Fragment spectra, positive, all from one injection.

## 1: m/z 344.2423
72.081   483 [C4H10N+]
81.070   797 [C6H9+]
84.081   536 [C5H10N+]
86.096   1145 [C5H12N+]
89.060   410
90.091   997 [C4H12NO+]
115.039   528 [C5H7O3+]
123.117   2847 [C9H15+]
130.123   10000 [C7H16NO+]
131.126   822
156.138   432 [C9H18NO+ (C9H16O4 lost)]
185.165   787
213.160   540
344.243   5981 [precursor]
Annotation: C18H34NO5+; most likely C18H33NO5 as [M+H]+. No structure assigned. (p = 0.92). tR 2.8 min.

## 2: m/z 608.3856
73.065   119 [C4H9O+]
87.044   1306 [C4H7O2+]
89.060   10000 [C4H9O2+]
90.063   450
117.091   113 [C6H13O2+]
131.071   303
133.086   5254 [C6H13O3+]
134.090   278
175.097   152
177.112   1190 [C8H17O4+]
221.138   167 [C10H21O5+]
Annotation: Formula C26H54O14, ion [M+NH4]+. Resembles HO-PEG13-OH (OCCOCCOCCOCCOCCOCCOCCOCCOCCOCCOCCOCCOCCO) but not peak for peak; possibly an isomer. tR 2.8 min.

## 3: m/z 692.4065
69.034   1406 [C4H5O+]
73.029   514 [C3H5O2+]
83.049   563 [C5H7O+]
87.044   3289 [C4H7O2+]
89.060   10000 [C4H9O2+]
95.049   400
99.044   2527 [C5H7O2+]
111.044   1278 [C6H7O2+]
125.060   571 [C7H9O2+]
131.071   614 [C6H11O3+]
133.086   5117 [C6H13O3+]
137.060   410 [C8H9O2+]
155.070   1404 [C8H11O3+]
177.112   1012 [C8H17O4+]
Annotation: C30H62NO16+; most likely C30H58O16 as [M+NH4]+. No structure assigned. (p = 0.97). tR 2.8 min.

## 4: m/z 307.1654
86.097   342
124.076   261
126.092   571 [C7H12NO+ (C9H11NO3 lost)]
126.128   393
136.076   1027 [C8H10NO+ (C8H13NO3 lost)]
138.092   3586 [C8H12NO+ (C8H11NO3 lost)]
139.095   298
152.071   1692 [C8H10NO2+ (C8H13NO2 lost)]
164.071   10000 [C9H10NO2+ (C7H13NO2 lost)]
165.074   1028
170.081   482 [C8H12NO3+ (C8H11NO lost)]
182.082   3167 [C9H12NO3+ (C7H11NO lost)]
289.155   343
307.165   355 [precursor]
Annotation: Composition C16H23N2O4+; not identified further. (p = 0.99). tR 2.8 min.

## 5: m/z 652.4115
51.975   202
59.980   236
87.044   1401 [C4H7O2+]
89.060   10000 [C4H9O2+]
90.063   350
98.991   222
117.091   488 [C6H13O2+]
133.086   5571 [C6H13O3+]
134.089   458
174.954   236
177.112   1394 [C8H17O4+]
179.979   256
290.026   253
591.794   308
Annotation: Level 3: C28H58O15 | [M+NH4]+ | HO-PEG14-OH or isomer | OCCOCCOCCOCCOCCOCCOCCOCCOCCOCCOCCOCCOCCOCCO. tR 2.9 min.

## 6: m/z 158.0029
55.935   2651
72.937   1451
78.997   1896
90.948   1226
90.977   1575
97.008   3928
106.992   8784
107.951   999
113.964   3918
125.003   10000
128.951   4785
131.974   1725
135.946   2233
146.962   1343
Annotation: Unassigned. tR 2.9 min.

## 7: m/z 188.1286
55.055   484 [C4H7+ (C5H11NO3 lost)]
69.070   582 [C5H9+ (C4H9NO3 lost)]
71.049   632 [C4H7O+ (C5H11NO2 lost)]
71.086   4121 [C5H11+ (C4H7NO3 lost)]
81.070   650 [C6H9+ (C3H9NO3 lost)]
83.086   603 [C6H11+ (C3H7NO3 lost)]
90.055   10000 [C3H8NO2+ (C6H10O lost)]
97.101   530 [C7H13+ (C2H5NO3 lost)]
99.081   2966 [C6H11O+ (C3H7NO2 lost)]
107.086   628 [C8H11+ (CH7NO3 lost)]
111.081   2102 [C7H11O+ (C2H7NO2 lost)]
125.096   1797 [C8H13O+ (CH5NO2 lost)]
127.075   501 [C7H11O2+ (C2H7NO lost)]
153.091   1261 [C9H13O2+ (H2O + NH3 lost)]
Annotation: Composition C9H18NO3+; not identified further. (p = 1.00). tR 2.9 min.

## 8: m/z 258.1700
55.055   980 [C4H7+]
70.065   4097 [C4H8N+ (C9H16O4 lost)]
72.081   981 [C4H10N+ (C9H14O4 lost)]
81.070   1644 [C6H9+ (C7H15NO4 lost)]
86.097   1076 [C5H12N+ (C8H12O4 lost)]
87.044   777 [C4H7O2+ (C9H17NO2 lost)]
95.085   820 [C7H11+ (C6H13NO4 lost)]
116.071   10000 [C5H10NO2+ (C8H14O2 lost)]
123.081   820 [C8H11O+ (C5H13NO3 lost)]
137.133   1020 [C10H17+ (C3H7NO4 lost)]
142.123   886 [C8H16NO+ (C5H8O3 lost)]
160.133   2445 [C8H18NO2+ (C5H6O2 lost)]
240.159   2289 [C13H22NO3+ (H2O lost)]
258.170   2145 [precursor]
Annotation: C13H24NO4+; most likely C13H23NO4 as [M+H]+. No structure assigned. Likely class: Carboxylic acids and derivatives. (p = 0.87). tR 2.9 min.
Structure candidates for C13H23NO4 [M+H]+, most likely first: CCCCCC(O)CC(=O)N1CCCC1C(=O)O (in silico): 12% | something else: 88%

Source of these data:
Species: Homo sapiens
Acquired on: Q Exactive
Run details: material: stool; clinical group: schizophrenia; method: positive mode, Q Exactive
Study: Schizophrenia and aging study
Keywords: Metabolomics, Stool, LC/MS
